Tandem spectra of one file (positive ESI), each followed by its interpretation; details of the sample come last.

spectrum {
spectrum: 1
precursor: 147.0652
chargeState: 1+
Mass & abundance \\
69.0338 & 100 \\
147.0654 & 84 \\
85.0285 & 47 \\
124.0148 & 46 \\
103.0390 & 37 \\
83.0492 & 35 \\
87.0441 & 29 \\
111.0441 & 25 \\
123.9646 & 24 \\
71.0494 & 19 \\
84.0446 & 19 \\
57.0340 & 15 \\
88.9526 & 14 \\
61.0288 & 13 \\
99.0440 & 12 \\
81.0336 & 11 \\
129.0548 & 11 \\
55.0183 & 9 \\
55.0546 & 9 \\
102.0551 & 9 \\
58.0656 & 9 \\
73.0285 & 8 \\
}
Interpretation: Ion formula C6H11O4+; adduct and structure open. May be an in-source fragment. It comes off at 1.7 min.
Peak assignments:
- 147.0654: C6H11O4+ (precursor)
- 129.0548: C6H9O3+ loss of H2O
- 111.0441: C6H7O2+ loss of 2 H2O
- 103.0390: C4H7O3+ loss of C2H4O
- 99.0440: C5H7O2+ loss of CH4O2
- 87.0441: C4H7O2+ loss of C2H4O2
- 85.0285: C4H5O2+ loss of C2H6O2
- 83.0492: C5H7O+ loss of CH2O2 + H2O
- 81.0336: C5H5O+ loss of CH6O3
- 73.0285: C3H5O2+ loss of C3H6O2
- 71.0494: C4H7O+ loss of C2H4O3
- 69.0338: C4H5O+ loss of C2H6O3
- 61.0288: C2H5O2+ loss of C4H6O2
- 57.0340: C3H5O+ loss of C3H6O3
- 55.0546: C4H7+ loss of C2H4O4
- 55.0183: C3H3O+ loss of C3H8O3

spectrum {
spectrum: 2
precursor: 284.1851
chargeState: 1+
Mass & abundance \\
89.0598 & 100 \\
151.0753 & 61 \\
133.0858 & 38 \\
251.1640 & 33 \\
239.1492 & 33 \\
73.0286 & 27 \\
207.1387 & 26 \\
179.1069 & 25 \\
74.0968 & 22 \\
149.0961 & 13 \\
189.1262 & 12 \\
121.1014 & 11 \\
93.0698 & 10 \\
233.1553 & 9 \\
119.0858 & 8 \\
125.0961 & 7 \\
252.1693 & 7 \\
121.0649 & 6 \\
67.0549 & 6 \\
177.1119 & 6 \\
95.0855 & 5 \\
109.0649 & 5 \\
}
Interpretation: Ion formula C15H26NO4+; adduct and structure open. It comes off at 2.9 min.
Peak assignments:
- 207.1387: C13H19O2+ loss of C2H7NO2
- 179.1069: C11H15O2+ loss of C4H11NO2
- 151.0753: C9H11O2+ loss of C6H15NO2
- 149.0961: C10H13O+ loss of C5H13NO3
- 125.0961: C8H13O+ loss of C7H13NO3
- 121.1014: C9H13+ loss of C6H13NO4
- 121.0649: C8H9O+ loss of C7H17NO3
- 119.0858: C9H11+ loss of C6H15NO4
- 109.0649: C7H9O+ loss of C8H17NO3
- 95.0855: C7H11+ loss of C8H15NO4
- 93.0698: C7H9+ loss of C8H17NO4
- 73.0286: C3H5O2+
- 67.0549: C5H7+

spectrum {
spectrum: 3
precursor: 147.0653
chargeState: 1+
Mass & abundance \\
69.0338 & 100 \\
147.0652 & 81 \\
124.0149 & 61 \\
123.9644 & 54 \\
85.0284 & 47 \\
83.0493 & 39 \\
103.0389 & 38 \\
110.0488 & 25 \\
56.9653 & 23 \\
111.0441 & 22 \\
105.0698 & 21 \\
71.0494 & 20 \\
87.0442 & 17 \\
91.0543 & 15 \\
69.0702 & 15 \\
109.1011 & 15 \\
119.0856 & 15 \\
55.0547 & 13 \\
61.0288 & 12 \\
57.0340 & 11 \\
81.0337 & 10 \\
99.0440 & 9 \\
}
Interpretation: Ion formula C6H11O4+; adduct and structure open. It comes off at 2.4 min.
Candidates, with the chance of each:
- Isosorbide, OC1COC2C(O)COC12 as [M+H]+: 0.21
- 1,5-anhydro-glucitol, OCC1OCC(O)C(O)C1O as [M+H-H2O]+: 0.08
- Arabino-2-deoxyhexose, OCC1OC(O)CC(O)C1O as [M+H-H2O]+: 0.07
- 2-[(1R)-1,2-dihydroxyethyl]oxolane-3,4-diol, OCC(O)C1OCC(O)C1O as [M+H-H2O]+: 0.05
- 5-[(1R)-1,2-dihydroxyethyl]oxolane-2,4-diol, OCC(O)C1OC(O)CC1O as [M+H-H2O]+: 0.03
- other: 0.56
Peak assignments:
- 147.0652: C6H11O4+ (precursor)
- 111.0441: C6H7O2+ loss of 2 H2O
- 103.0389: C4H7O3+ loss of C2H4O
- 99.0440: C5H7O2+ loss of CH4O2
- 87.0442: C4H7O2+ loss of C2H4O2
- 85.0284: C4H5O2+ loss of C2H6O2
- 83.0493: C5H7O+ loss of CH2O2 + H2O
- 81.0337: C5H5O+ loss of CH6O3
- 71.0494: C4H7O+ loss of C2H4O3
- 69.0702: C5H9+ loss of CH2O4
- 69.0338: C4H5O+ loss of C2H6O3
- 61.0288: C2H5O2+ loss of C4H6O2
- 57.0340: C3H5O+ loss of C3H6O3
- 55.0547: C4H7+ loss of C2H4O4

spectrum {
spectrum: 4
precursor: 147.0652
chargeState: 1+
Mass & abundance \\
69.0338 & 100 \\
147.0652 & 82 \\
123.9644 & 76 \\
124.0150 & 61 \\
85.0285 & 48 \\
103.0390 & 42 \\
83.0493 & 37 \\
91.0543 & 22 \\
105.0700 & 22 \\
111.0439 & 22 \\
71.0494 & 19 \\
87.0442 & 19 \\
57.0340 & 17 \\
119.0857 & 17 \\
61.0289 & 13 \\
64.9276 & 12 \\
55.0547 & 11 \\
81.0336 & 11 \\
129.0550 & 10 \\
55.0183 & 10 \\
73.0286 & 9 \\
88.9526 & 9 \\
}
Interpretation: Ion formula C6H11O4+; adduct and structure open. It comes off at 2.7 min.
Candidates, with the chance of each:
- Isosorbide, OC1COC2C(O)COC12 as [M+H]+: 0.21
- 1,5-anhydro-glucitol, OCC1OCC(O)C(O)C1O as [M+H-H2O]+: 0.08
- Arabino-2-deoxyhexose, OCC1OC(O)CC(O)C1O as [M+H-H2O]+: 0.07
- 2-[(1R)-1,2-dihydroxyethyl]oxolane-3,4-diol, OCC(O)C1OCC(O)C1O as [M+H-H2O]+: 0.05
- 5-[(1R)-1,2-dihydroxyethyl]oxolane-2,4-diol, OCC(O)C1OC(O)CC1O as [M+H-H2O]+: 0.03
- other: 0.56
Peak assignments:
- 147.0652: C6H11O4+ (precursor)
- 129.0550: C6H9O3+ loss of H2O
- 111.0439: C6H7O2+ loss of 2 H2O
- 103.0390: C4H7O3+ loss of C2H4O
- 87.0442: C4H7O2+ loss of C2H4O2
- 85.0285: C4H5O2+ loss of C2H6O2
- 83.0493: C5H7O+ loss of CH2O2 + H2O
- 81.0336: C5H5O+ loss of CH6O3
- 73.0286: C3H5O2+ loss of C3H6O2
- 71.0494: C4H7O+ loss of C2H4O3
- 69.0338: C4H5O+ loss of C2H6O3
- 61.0289: C2H5O2+ loss of C4H6O2
- 57.0340: C3H5O+ loss of C3H6O3
- 55.0547: C4H7+ loss of C2H4O4
- 55.0183: C3H3O+ loss of C3H8O3

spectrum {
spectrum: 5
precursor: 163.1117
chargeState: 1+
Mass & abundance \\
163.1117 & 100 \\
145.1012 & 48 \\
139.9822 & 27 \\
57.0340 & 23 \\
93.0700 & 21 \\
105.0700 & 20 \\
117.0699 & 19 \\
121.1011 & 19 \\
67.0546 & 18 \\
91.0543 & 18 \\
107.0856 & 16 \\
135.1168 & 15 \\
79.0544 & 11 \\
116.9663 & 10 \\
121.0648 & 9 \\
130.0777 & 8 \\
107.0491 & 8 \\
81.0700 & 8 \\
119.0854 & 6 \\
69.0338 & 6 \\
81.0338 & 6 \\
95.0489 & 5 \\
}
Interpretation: Ion formula C11H15O+; adduct and structure open. It comes off at 2.8 min.
Peak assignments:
- 163.1117: C11H15O+ (precursor)
- 145.1012: C11H13+ loss of H2O
- 135.1168: C10H15+ loss of CO
- 130.0777: C10H10+•
- 121.1011: C9H13+ loss of C2H2O
- 121.0648: C8H9O+ loss of C3H6
- 119.0854: C9H11+ loss of C2H4O
- 117.0699: C9H9+ loss of C2H6O
- 107.0856: C8H11+ loss of C3H4O
- 107.0491: C7H7O+ loss of C4H8
- 105.0700: C8H9+ loss of C3H6O
- 95.0489: C6H7O+ loss of C5H8
- 93.0700: C7H9+ loss of C4H6O
- 91.0543: C7H7+ loss of C4H8O
- 81.0700: C6H9+ loss of C5H6O
- 81.0338: C5H5O+ loss of C6H10
- 79.0544: C6H7+ loss of C5H8O
- 69.0338: C4H5O+ loss of C7H10
- 67.0546: C5H7+ loss of C6H8O
- 57.0340: C3H5O+ loss of C8H10

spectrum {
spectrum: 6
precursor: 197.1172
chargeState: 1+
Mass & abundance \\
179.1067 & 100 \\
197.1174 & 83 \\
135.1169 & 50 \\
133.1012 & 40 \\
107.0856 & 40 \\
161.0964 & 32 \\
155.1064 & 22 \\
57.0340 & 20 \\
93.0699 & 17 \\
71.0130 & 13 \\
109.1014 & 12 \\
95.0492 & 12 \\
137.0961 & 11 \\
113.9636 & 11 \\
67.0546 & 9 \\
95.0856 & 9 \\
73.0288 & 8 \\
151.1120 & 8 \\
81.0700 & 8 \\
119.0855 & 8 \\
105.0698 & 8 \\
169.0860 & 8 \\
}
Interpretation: Ion formula C11H17O3+; adduct and structure open. It comes off at 2.7 min.
Peak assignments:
- 197.1174: C11H17O3+ (precursor)
- 179.1067: C11H15O2+ loss of H2O
- 169.0860: C9H13O3+ loss of C2H4
- 161.0964: C11H13O+ loss of 2 H2O
- 155.1064: C9H15O2+ loss of C2H2O
- 151.1120: C10H15O+ loss of CH2O2
- 137.0961: C9H13O+ loss of C2H4O2
- 135.1169: C10H15+ loss of CH2O3
- 133.1012: C10H13+ loss of CH2O2 + H2O
- 119.0855: C9H11+ loss of C2H6O3
- 109.1014: C8H13+ loss of C3H4O3
- 107.0856: C8H11+ loss of C3H6O3
- 105.0698: C8H9+ loss of C3H8O3
- 95.0856: C7H11+ loss of C4H6O3
- 95.0492: C6H7O+ loss of C5H10O2
- 93.0699: C7H9+ loss of C4H8O3
- 81.0700: C6H9+ loss of C5H8O3
- 73.0288: C3H5O2+ loss of C8H12O
- 71.0130: C3H3O2+ loss of C8H14O
- 67.0546: C5H7+ loss of C6H10O3
- 57.0340: C3H5O+ loss of C8H12O2

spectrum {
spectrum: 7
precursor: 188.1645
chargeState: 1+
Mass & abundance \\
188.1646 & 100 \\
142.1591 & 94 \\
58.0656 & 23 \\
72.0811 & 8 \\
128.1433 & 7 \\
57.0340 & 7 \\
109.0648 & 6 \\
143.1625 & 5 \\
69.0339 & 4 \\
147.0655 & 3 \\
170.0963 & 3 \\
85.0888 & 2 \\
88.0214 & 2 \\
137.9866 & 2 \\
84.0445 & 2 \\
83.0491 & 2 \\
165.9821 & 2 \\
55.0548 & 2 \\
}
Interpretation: Likely formula C10H21NO2 ([M+H]+, ion C10H22NO2+). Likely class: Carboxylic acids and derivatives. It comes off at 1.7 min.
Candidates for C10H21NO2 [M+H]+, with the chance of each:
- 2-(dimethylamino)octanoic acid, CCCCCCC(C(=O)O)N(C)C: 0.06
- 2-(hexylamino)butanoic acid, CCCCCCNC(CC)C(=O)O: 0.04
- other: 0.90
Peak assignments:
- 188.1646: C10H22NO2+ (precursor)
- 142.1591: C9H20N+ loss of CH2O2
- 128.1433: C8H18N+ loss of C2H4O2
- 72.0811: C4H10N+ loss of C6H12O2
- 69.0339: C4H5O+ loss of C6H17NO
- 58.0656: C3H8N+ loss of C7H14O2
- 57.0340: C3H5O+ loss of C7H17NO

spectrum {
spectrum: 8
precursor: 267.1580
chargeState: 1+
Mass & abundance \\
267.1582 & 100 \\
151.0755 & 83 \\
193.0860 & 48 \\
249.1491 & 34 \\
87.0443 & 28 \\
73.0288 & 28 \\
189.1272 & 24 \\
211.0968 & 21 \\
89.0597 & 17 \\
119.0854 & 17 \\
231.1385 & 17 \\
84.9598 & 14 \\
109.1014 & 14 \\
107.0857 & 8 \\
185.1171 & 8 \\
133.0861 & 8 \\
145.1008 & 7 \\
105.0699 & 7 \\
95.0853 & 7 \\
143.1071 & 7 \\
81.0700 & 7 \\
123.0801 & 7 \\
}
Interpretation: Ion formula C15H23O4+; adduct and structure open. It comes off at 2.9 min.
Peak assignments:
- 267.1582: C15H23O4+ (precursor)
- 249.1491: C15H21O3+ loss of H2O
- 231.1385: C15H19O2+ loss of 2 H2O
- 211.0968: C11H15O4+ loss of C4H8
- 193.0860: C11H13O3+ loss of C4H10O
- 189.1272: C13H17O+ loss of C2H6O3
- 185.1171: C10H17O3+ loss of C5H6O
- 151.0755: C9H11O2+ loss of C6H12O2
- 145.1008: C11H13+ loss of C4H10O4
- 143.1071: C8H15O2+ loss of C7H8O2
- 123.0801: C8H11O+ loss of C7H12O3
- 119.0854: C9H11+ loss of C6H12O4
- 109.1014: C8H13+ loss of C7H10O4
- 107.0857: C8H11+ loss of C7H12O4
- 105.0699: C8H9+ loss of C7H14O4
- 95.0853: C7H11+ loss of C8H12O4
- 87.0443: C4H7O2+ loss of C11H16O2
- 81.0700: C6H9+ loss of C9H14O4
- 73.0288: C3H5O2+ loss of C12H18O2

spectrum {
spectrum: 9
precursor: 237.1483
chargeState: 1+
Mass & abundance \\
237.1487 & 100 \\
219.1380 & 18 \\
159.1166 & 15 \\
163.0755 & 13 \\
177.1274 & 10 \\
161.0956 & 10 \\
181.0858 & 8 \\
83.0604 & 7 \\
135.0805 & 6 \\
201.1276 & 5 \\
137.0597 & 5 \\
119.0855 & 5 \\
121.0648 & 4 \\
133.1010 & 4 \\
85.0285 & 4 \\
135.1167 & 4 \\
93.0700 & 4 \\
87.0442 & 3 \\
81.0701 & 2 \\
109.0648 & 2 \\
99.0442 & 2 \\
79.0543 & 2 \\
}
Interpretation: Ion formula C14H21O3+; adduct and structure open. It comes off at 2.5 min.
Peak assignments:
- 237.1487: C14H21O3+ (precursor)
- 219.1380: C14H19O2+ loss of H2O
- 201.1276: C14H17O+ loss of 2 H2O
- 181.0858: C10H13O3+ loss of C4H8
- 177.1274: C12H17O+ loss of C2H4O2
- 163.0755: C10H11O2+ loss of C4H10O
- 161.0956: C11H13O+ loss of C3H8O2
- 159.1166: C12H15+ loss of C2H6O3
- 137.0597: C8H9O2+ loss of C6H12O
- 135.1167: C10H15+ loss of C4H6O3
- 135.0805: C9H11O+ loss of C5H10O2
- 133.1010: C10H13+ loss of C4H8O3
- 121.0648: C8H9O+ loss of C6H12O2
- 119.0855: C9H11+ loss of C5H10O3
- 109.0648: C7H9O+ loss of C7H12O2
- 99.0442: C5H7O2+ loss of C9H14O
- 93.0700: C7H9+ loss of C7H12O3
- 87.0442: C4H7O2+ loss of C10H14O
- 85.0285: C4H5O2+ loss of C10H16O
- 81.0701: C6H9+ loss of C8H12O3
- 79.0543: C6H7+ loss of C8H14O3

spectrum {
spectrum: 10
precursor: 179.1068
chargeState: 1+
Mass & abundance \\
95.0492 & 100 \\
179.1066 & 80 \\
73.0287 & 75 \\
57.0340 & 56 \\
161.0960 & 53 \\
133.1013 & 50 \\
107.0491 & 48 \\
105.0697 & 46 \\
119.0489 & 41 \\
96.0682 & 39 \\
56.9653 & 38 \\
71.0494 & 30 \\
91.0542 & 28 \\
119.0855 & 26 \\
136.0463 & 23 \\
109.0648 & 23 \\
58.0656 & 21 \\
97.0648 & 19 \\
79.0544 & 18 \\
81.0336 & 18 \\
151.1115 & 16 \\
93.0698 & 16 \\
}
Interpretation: Ion formula C11H15O2+; adduct and structure open. It comes off at 2.1 min.
Peak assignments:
- 179.1066: C11H15O2+ (precursor)
- 161.0960: C11H13O+ loss of H2O
- 151.1115: C10H15O+ loss of CO
- 133.1013: C10H13+ loss of CH2O2
- 119.0855: C9H11+ loss of C2H4O2
- 119.0489: C8H7O+ loss of C3H8O
- 109.0648: C7H9O+ loss of C4H6O
- 107.0491: C7H7O+ loss of C4H8O
- 105.0697: C8H9+ loss of C3H6O2
- 97.0648: C6H9O+ loss of C5H6O
- 95.0492: C6H7O+ loss of C5H8O
- 93.0698: C7H9+ loss of C4H6O2
- 91.0542: C7H7+ loss of C4H8O2
- 81.0336: C5H5O+ loss of C6H10O
- 79.0544: C6H7+ loss of C5H8O2
- 73.0287: C3H5O2+ loss of C8H10
- 71.0494: C4H7O+ loss of C7H8O
- 57.0340: C3H5O+ loss of C8H10O

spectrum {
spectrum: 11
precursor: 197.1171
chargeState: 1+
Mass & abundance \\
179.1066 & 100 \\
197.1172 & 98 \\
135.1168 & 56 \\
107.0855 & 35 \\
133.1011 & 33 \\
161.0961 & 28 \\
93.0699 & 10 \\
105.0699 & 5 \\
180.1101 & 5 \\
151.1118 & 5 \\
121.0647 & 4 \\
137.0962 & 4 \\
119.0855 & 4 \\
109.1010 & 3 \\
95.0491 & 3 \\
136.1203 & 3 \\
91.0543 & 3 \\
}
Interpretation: [M+H]+, C11H16O3, CC1(C)CC(O)CC2(C)OC(=O)C=C12, Loliolide [level 2] Isomers are not excluded. It comes off at 2.2 min.
Peak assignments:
- 197.1172: C11H17O3+ (precursor)
- 179.1066: C11H15O2+ loss of H2O
- 161.0961: C11H13O+ loss of 2 H2O
- 151.1118: C10H15O+ loss of CH2O2
- 137.0962: C9H13O+ loss of C2H4O2
- 135.1168: C10H15+ loss of CH2O3
- 133.1011: C10H13+ loss of CH2O2 + H2O
- 121.0647: C8H9O+ loss of C3H8O2
- 119.0855: C9H11+ loss of C2H6O3
- 109.1010: C8H13+ loss of C3H4O3
- 107.0855: C8H11+ loss of C3H6O3
- 105.0699: C8H9+ loss of C3H8O3
- 95.0491: C6H7O+ loss of C5H10O2
- 93.0699: C7H9+ loss of C4H8O3
- 91.0543: C7H7+ loss of C4H10O3

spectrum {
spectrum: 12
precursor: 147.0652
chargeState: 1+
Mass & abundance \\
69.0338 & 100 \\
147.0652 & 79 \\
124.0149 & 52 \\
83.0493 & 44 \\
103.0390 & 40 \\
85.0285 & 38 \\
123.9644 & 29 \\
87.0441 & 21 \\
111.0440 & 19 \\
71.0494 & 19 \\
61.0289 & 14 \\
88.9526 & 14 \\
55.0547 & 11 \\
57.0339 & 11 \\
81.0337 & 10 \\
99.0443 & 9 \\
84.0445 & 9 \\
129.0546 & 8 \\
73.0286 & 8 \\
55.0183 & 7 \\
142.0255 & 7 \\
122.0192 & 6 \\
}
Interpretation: Ion formula C6H11O4+; adduct and structure open. It comes off at 1.9 min.
Candidates, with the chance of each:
- Isosorbide, OC1COC2C(O)COC12 as [M+H]+: 0.21
- 1,5-anhydro-glucitol, OCC1OCC(O)C(O)C1O as [M+H-H2O]+: 0.08
- Arabino-2-deoxyhexose, OCC1OC(O)CC(O)C1O as [M+H-H2O]+: 0.07
- 2-[(1R)-1,2-dihydroxyethyl]oxolane-3,4-diol, OCC(O)C1OCC(O)C1O as [M+H-H2O]+: 0.05
- 5-[(1R)-1,2-dihydroxyethyl]oxolane-2,4-diol, OCC(O)C1OC(O)CC1O as [M+H-H2O]+: 0.03
- other: 0.56
Peak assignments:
- 147.0652: C6H11O4+ (precursor)
- 129.0546: C6H9O3+ loss of H2O
- 111.0440: C6H7O2+ loss of 2 H2O
- 103.0390: C4H7O3+ loss of C2H4O
- 99.0443: C5H7O2+ loss of CH4O2
- 87.0441: C4H7O2+ loss of C2H4O2
- 85.0285: C4H5O2+ loss of C2H6O2
- 83.0493: C5H7O+ loss of CH2O2 + H2O
- 81.0337: C5H5O+ loss of CH6O3
- 73.0286: C3H5O2+ loss of C3H6O2
- 71.0494: C4H7O+ loss of C2H4O3
- 69.0338: C4H5O+ loss of C2H6O3
- 61.0289: C2H5O2+ loss of C4H6O2
- 57.0339: C3H5O+ loss of C3H6O3
- 55.0547: C4H7+ loss of C2H4O4
- 55.0183: C3H3O+ loss of C3H8O3

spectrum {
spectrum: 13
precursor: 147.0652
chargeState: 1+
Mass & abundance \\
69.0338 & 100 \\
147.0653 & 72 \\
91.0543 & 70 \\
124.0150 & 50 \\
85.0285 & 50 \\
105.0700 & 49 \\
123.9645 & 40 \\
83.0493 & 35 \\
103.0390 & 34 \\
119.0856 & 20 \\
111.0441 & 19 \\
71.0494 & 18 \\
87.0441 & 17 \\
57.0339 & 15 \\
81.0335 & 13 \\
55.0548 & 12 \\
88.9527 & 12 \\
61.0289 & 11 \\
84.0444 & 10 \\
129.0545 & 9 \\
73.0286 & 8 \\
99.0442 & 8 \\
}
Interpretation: Ion formula C6H11O4+; adduct and structure open. It comes off at 2.2 min.
Candidates, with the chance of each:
- Isosorbide, OC1COC2C(O)COC12 as [M+H]+: 0.21
- 1,5-anhydro-glucitol, OCC1OCC(O)C(O)C1O as [M+H-H2O]+: 0.08
- Arabino-2-deoxyhexose, OCC1OC(O)CC(O)C1O as [M+H-H2O]+: 0.07
- 2-[(1R)-1,2-dihydroxyethyl]oxolane-3,4-diol, OCC(O)C1OCC(O)C1O as [M+H-H2O]+: 0.05
- 5-[(1R)-1,2-dihydroxyethyl]oxolane-2,4-diol, OCC(O)C1OC(O)CC1O as [M+H-H2O]+: 0.03
- other: 0.56
Peak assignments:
- 147.0653: C6H11O4+ (precursor)
- 129.0545: C6H9O3+ loss of H2O
- 111.0441: C6H7O2+ loss of 2 H2O
- 103.0390: C4H7O3+ loss of C2H4O
- 99.0442: C5H7O2+ loss of CH4O2
- 87.0441: C4H7O2+ loss of C2H4O2
- 85.0285: C4H5O2+ loss of C2H6O2
- 83.0493: C5H7O+ loss of CH2O2 + H2O
- 81.0335: C5H5O+ loss of CH6O3
- 73.0286: C3H5O2+ loss of C3H6O2
- 71.0494: C4H7O+ loss of C2H4O3
- 69.0338: C4H5O+ loss of C2H6O3
- 61.0289: C2H5O2+ loss of C4H6O2
- 57.0339: C3H5O+ loss of C3H6O3
- 55.0548: C4H7+ loss of C2H4O4

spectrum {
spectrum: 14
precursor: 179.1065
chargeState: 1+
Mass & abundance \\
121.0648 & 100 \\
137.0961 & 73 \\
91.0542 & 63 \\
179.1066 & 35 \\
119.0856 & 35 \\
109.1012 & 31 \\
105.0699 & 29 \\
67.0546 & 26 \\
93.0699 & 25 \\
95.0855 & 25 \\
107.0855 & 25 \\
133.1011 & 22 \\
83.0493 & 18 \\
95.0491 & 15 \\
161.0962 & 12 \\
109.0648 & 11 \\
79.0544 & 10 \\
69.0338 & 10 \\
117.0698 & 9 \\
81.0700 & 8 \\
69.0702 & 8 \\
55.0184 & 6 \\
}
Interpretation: Ion formula C11H15O2+; adduct and structure open. It comes off at 2.9 min.
Peak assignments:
- 179.1066: C11H15O2+ (precursor)
- 161.0962: C11H13O+ loss of H2O
- 137.0961: C9H13O+ loss of C2H2O
- 133.1011: C10H13+ loss of CH2O2
- 121.0648: C8H9O+ loss of C3H6O
- 119.0856: C9H11+ loss of C2H4O2
- 117.0698: C9H9+ loss of C2H6O2
- 109.1012: C8H13+ loss of C3H2O2
- 109.0648: C7H9O+ loss of C4H6O
- 107.0855: C8H11+ loss of C3H4O2
- 105.0699: C8H9+ loss of C3H6O2
- 95.0855: C7H11+ loss of C4H4O2
- 95.0491: C6H7O+ loss of C5H8O
- 93.0699: C7H9+ loss of C4H6O2
- 91.0542: C7H7+ loss of C4H8O2
- 83.0493: C5H7O+ loss of C6H8O
- 81.0700: C6H9+ loss of C5H6O2
- 79.0544: C6H7+ loss of C5H8O2
- 69.0702: C5H9+ loss of C6H6O2
- 69.0338: C4H5O+ loss of C7H10O
- 67.0546: C5H7+ loss of C6H8O2
- 55.0184: C3H3O+ loss of C8H12O

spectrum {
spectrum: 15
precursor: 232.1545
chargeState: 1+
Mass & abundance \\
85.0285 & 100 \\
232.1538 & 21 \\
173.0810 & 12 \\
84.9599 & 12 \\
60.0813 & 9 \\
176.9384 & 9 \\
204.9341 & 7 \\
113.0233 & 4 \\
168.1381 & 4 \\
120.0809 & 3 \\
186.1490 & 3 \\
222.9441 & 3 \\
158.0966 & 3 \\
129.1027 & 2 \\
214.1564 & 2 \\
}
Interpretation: Fragments are those of a acylcarnitine. Mass fits CAR 4:0, C11H21NO4, as [M+H]+. Branching and the place of the chain on the backbone are not determined. It comes off at 1.7 min.
Peak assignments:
- 232.1538: C11H22NO4+ (precursor)
- 173.0810: C8H13O4+ loss of C3H9N
- 85.0285: C4H5O2+ loss of C7H17NO2
- 60.0813: C3H10N+ loss of C8H12O4

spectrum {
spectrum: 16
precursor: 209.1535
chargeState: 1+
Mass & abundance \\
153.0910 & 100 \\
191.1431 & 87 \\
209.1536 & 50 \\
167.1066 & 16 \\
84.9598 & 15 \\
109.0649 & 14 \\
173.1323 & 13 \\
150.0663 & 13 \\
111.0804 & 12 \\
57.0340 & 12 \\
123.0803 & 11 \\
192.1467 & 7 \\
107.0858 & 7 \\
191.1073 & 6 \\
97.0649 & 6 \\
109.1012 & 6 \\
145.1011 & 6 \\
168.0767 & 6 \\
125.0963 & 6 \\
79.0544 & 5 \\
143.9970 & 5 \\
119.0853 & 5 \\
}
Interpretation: Ion formula C13H21O2+; adduct and structure open. It comes off at 2.5 min.
Peak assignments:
- 209.1536: C13H21O2+ (precursor)
- 191.1431: C13H19O+ loss of H2O
- 173.1323: C13H17+ loss of 2 H2O
- 167.1066: C10H15O2+ loss of C3H6
- 153.0910: C9H13O2+ loss of C4H8
- 145.1011: C11H13+ loss of C2H8O2
- 125.0963: C8H13O+ loss of C5H8O
- 123.0803: C8H11O+ loss of C5H10O
- 119.0853: C9H11+ loss of C4H10O2
- 111.0804: C7H11O+ loss of C6H10O
- 109.1012: C8H13+ loss of C5H8O2
- 109.0649: C7H9O+ loss of C6H12O
- 107.0858: C8H11+ loss of C5H10O2
- 97.0649: C6H9O+ loss of C7H12O
- 79.0544: C6H7+ loss of C7H14O2
- 57.0340: C3H5O+ loss of C10H16O

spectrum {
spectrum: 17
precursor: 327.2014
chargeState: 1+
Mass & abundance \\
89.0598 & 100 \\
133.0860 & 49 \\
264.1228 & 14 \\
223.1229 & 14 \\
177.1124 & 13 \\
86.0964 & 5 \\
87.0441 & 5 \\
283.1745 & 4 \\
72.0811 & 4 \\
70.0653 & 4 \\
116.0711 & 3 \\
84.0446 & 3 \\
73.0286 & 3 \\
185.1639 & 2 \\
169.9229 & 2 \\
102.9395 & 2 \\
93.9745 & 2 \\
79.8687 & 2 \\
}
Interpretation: Best structure, with high confidence: heptaethylene glycol, OCCOCCOCCOCCOCCOCCOCCO (C14H30O8, [M+H]+). Likely class: Organooxygen compounds. It comes off at 1.6 min.
Candidates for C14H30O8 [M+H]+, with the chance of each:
- heptaethylene glycol, OCCOCCOCCOCCOCCOCCOCCO: 0.96
- other: 0.04
Peak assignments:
- 283.1745: C12H27O7+ loss of C2H4O
- 177.1124: C8H17O4+ from *CCOCCOCCOCCO
- 133.0860: C6H13O3+ from *CCOCCOCCO
- 89.0598: C4H9O2+ from *CCOCCO
- 87.0441: C4H7O2+

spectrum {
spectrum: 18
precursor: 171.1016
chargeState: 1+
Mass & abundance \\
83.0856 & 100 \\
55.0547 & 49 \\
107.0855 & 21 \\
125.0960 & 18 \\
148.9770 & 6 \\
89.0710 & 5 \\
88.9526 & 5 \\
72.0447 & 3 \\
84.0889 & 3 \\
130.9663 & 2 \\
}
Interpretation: Ion formula C9H15O3+; adduct and structure open. It comes off at 2.2 min.
Peak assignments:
- 125.0960: C8H13O+ loss of CH2O2
- 107.0855: C8H11+ loss of CH2O2 + H2O
- 83.0856: C6H11+ loss of C3H4O3
- 55.0547: C4H7+ loss of C5H8O3

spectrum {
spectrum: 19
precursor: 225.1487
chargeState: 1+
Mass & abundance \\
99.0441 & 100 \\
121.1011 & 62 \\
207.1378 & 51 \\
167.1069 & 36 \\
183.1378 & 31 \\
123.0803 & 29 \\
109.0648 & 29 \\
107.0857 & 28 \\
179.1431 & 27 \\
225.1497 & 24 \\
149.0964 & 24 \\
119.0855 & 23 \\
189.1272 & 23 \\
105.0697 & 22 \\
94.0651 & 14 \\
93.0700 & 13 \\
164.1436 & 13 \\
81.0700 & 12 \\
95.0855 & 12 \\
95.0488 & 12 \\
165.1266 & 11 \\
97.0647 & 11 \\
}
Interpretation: Ion formula C13H21O3+; adduct and structure open. It comes off at 1.7 min.
Peak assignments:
- 225.1497: C13H21O3+ (precursor)
- 207.1378: C13H19O2+ loss of H2O
- 189.1272: C13H17O+ loss of 2 H2O
- 183.1378: C11H19O2+ loss of C2H2O
- 179.1431: C12H19O+ loss of CH2O2
- 167.1069: C10H15O2+ loss of C3H6O
- 165.1266: C11H17O+ loss of C2H4O2
- 149.0964: C10H13O+ loss of C3H8O2
- 123.0803: C8H11O+ loss of C5H10O2
- 121.1011: C9H13+ loss of C4H8O3
- 119.0855: C9H11+ loss of C4H10O3
- 109.0648: C7H9O+ loss of C6H12O2
- 107.0857: C8H11+ loss of C5H10O3
- 105.0697: C8H9+ loss of C5H12O3
- 99.0441: C5H7O2+ loss of C8H14O
- 97.0647: C6H9O+ loss of C7H12O2
- 95.0855: C7H11+ loss of C6H10O3
- 95.0488: C6H7O+ loss of C7H14O2
- 93.0700: C7H9+ loss of C6H12O3
- 81.0700: C6H9+ loss of C7H12O3

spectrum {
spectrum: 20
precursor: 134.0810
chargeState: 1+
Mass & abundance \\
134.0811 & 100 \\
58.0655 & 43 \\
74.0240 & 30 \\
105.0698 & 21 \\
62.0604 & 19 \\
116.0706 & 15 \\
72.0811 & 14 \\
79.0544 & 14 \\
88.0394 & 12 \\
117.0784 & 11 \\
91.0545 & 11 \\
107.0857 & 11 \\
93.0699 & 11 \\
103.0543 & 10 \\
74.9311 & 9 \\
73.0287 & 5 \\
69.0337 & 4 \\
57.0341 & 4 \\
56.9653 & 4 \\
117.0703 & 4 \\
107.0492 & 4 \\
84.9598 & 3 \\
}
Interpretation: Ion formula C5H12NO3+; adduct and structure open. It comes off at 2.6 min.
Peak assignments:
- 134.0811: C5H12NO3+ (precursor)
- 116.0706: C5H10NO2+ loss of H2O
- 88.0394: C3H6NO2+ loss of C2H6O
- 74.0240: C2H4NO2+ loss of C3H8O
- 73.0287: C3H5O2+ loss of C2H7NO
- 72.0811: C4H10N+ loss of CH2O3
- 69.0337: C4H5O+ loss of CH7NO2
- 62.0604: C2H8NO+ loss of C3H4O2
- 58.0655: C3H8N+ loss of C2H4O3
- 57.0341: C3H5O+ loss of C2H7NO2

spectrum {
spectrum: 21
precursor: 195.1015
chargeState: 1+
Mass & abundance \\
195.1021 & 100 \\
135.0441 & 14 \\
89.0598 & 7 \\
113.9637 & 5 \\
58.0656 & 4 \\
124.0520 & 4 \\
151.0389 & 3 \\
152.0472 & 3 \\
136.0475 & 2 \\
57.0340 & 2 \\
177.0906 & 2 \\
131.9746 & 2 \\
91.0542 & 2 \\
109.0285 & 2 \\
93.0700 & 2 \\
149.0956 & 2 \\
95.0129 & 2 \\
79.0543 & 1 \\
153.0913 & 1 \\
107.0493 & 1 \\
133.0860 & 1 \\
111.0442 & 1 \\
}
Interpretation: Likely formula C11H14O3 ([M+H]+, ion C11H15O3+). It comes off at 2.5 min.
Peak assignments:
- 195.1021: C11H15O3+ (precursor)
- 177.0906: C11H13O2+ loss of H2O
- 153.0913: C9H13O2+ loss of C2H2O
- 152.0472: C8H8O3+•
- 151.0389: C8H7O3+ loss of C3H8
- 149.0956: C10H13O+ loss of CH2O2
- 135.0441: C8H7O2+ loss of C3H8O
- 124.0520: C7H8O2+•
- 111.0442: C6H7O2+ loss of C5H8O
- 109.0285: C6H5O2+ loss of C5H10O
- 107.0493: C7H7O+ loss of C4H8O2
- 95.0129: C5H3O2+ loss of C6H12O
- 93.0700: C7H9+ loss of C4H6O3
- 91.0542: C7H7+ loss of C4H8O3
- 79.0543: C6H7+ loss of C5H8O3
- 57.0340: C3H5O+ loss of C8H10O2

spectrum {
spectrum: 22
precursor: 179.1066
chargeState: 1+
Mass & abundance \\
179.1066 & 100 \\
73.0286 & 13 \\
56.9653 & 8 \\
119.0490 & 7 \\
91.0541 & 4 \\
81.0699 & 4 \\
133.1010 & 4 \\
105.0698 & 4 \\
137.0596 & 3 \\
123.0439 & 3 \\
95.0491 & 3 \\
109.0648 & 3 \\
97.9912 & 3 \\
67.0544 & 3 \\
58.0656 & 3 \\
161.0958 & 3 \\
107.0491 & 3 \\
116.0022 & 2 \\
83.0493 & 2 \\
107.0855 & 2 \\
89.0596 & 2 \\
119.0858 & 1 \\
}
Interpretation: Ion formula C11H15O2+; adduct and structure open. It comes off at 2.7 min.
Peak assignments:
- 179.1066: C11H15O2+ (precursor)
- 161.0958: C11H13O+ loss of H2O
- 137.0596: C8H9O2+ loss of C3H6
- 133.1010: C10H13+ loss of CH2O2
- 123.0439: C7H7O2+ loss of C4H8
- 119.0858: C9H11+ loss of C2H4O2
- 119.0490: C8H7O+ loss of C3H8O
- 109.0648: C7H9O+ loss of C4H6O
- 107.0855: C8H11+ loss of C3H4O2
- 107.0491: C7H7O+ loss of C4H8O
- 105.0698: C8H9+ loss of C3H6O2
- 95.0491: C6H7O+ loss of C5H8O
- 91.0541: C7H7+ loss of C4H8O2
- 83.0493: C5H7O+ loss of C6H8O
- 81.0699: C6H9+ loss of C5H6O2
- 73.0286: C3H5O2+ loss of C8H10
- 67.0544: C5H7+ loss of C6H8O2

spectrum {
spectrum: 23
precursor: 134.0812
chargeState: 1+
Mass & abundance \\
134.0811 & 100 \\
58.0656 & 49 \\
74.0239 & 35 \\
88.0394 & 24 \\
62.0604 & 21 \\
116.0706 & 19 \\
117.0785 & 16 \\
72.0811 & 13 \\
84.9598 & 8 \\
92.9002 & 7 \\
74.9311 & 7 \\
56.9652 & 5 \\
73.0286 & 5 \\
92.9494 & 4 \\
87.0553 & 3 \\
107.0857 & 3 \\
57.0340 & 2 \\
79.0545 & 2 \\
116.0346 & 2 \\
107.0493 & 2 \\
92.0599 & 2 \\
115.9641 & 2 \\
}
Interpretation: Ion formula C5H12NO3+; adduct and structure open. It comes off at 1.8 min.
Peak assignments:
- 134.0811: C5H12NO3+ (precursor)
- 116.0706: C5H10NO2+ loss of H2O
- 88.0394: C3H6NO2+ loss of C2H6O
- 74.0239: C2H4NO2+ loss of C3H8O
- 73.0286: C3H5O2+ loss of C2H7NO
- 72.0811: C4H10N+ loss of CH2O3
- 62.0604: C2H8NO+ loss of C3H4O2
- 58.0656: C3H8N+ loss of C2H4O3
- 57.0340: C3H5O+ loss of C2H7NO2

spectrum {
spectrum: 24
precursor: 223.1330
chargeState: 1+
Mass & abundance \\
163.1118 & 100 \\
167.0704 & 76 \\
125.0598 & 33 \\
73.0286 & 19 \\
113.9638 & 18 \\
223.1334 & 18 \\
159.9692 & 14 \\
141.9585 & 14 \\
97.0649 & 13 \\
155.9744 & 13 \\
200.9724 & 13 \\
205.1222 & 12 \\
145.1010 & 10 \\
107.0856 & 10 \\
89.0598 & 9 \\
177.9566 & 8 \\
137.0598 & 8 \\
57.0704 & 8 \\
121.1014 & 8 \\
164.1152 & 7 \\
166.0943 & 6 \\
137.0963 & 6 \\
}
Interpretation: Ion formula C13H19O3+; adduct and structure open. May be an in-source fragment. It comes off at 2.2 min.
Peak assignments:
- 223.1334: C13H19O3+ (precursor)
- 205.1222: C13H17O2+ loss of H2O
- 167.0704: C9H11O3+ loss of C4H8
- 163.1118: C11H15O+ loss of C2H4O2
- 145.1010: C11H13+ loss of C2H6O3
- 137.0963: C9H13O+ loss of C4H6O2
- 137.0598: C8H9O2+ loss of C5H10O
- 125.0598: C7H9O2+ loss of C6H10O
- 121.1014: C9H13+ loss of C4H6O3
- 107.0856: C8H11+ loss of C5H8O3
- 97.0649: C6H9O+ loss of C7H10O2
- 73.0286: C3H5O2+ loss of C10H14O
- 57.0704: C4H9+ loss of C9H10O3

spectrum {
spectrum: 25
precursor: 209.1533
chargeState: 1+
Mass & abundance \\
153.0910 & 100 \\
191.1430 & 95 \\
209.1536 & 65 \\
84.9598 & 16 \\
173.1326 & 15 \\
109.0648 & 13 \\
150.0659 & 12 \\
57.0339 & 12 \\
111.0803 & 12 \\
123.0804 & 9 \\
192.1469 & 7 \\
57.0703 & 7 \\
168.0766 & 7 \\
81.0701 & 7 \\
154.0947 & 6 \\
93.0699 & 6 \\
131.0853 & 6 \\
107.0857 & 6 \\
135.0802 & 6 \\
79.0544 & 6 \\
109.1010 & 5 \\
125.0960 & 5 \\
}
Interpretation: Ion formula C13H21O2+; adduct and structure open. It comes off at 2.6 min.
Peak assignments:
- 209.1536: C13H21O2+ (precursor)
- 191.1430: C13H19O+ loss of H2O
- 173.1326: C13H17+ loss of 2 H2O
- 153.0910: C9H13O2+ loss of C4H8
- 135.0802: C9H11O+ loss of C4H10O
- 131.0853: C10H11+ loss of C3H10O2
- 125.0960: C8H13O+ loss of C5H8O
- 123.0804: C8H11O+ loss of C5H10O
- 111.0803: C7H11O+ loss of C6H10O
- 109.1010: C8H13+ loss of C5H8O2
- 109.0648: C7H9O+ loss of C6H12O
- 107.0857: C8H11+ loss of C5H10O2
- 93.0699: C7H9+ loss of C6H12O2
- 81.0701: C6H9+ loss of C7H12O2
- 79.0544: C6H7+ loss of C7H14O2
- 57.0703: C4H9+ loss of C9H12O2
- 57.0339: C3H5O+ loss of C10H16O

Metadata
Source given for the study: environmental samples
Mass spectrometer: Q Exactive
Preparation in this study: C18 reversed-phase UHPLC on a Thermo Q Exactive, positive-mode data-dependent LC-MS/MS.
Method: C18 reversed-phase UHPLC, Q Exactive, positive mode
Title: EMP 500 Metabolomics
Keywords: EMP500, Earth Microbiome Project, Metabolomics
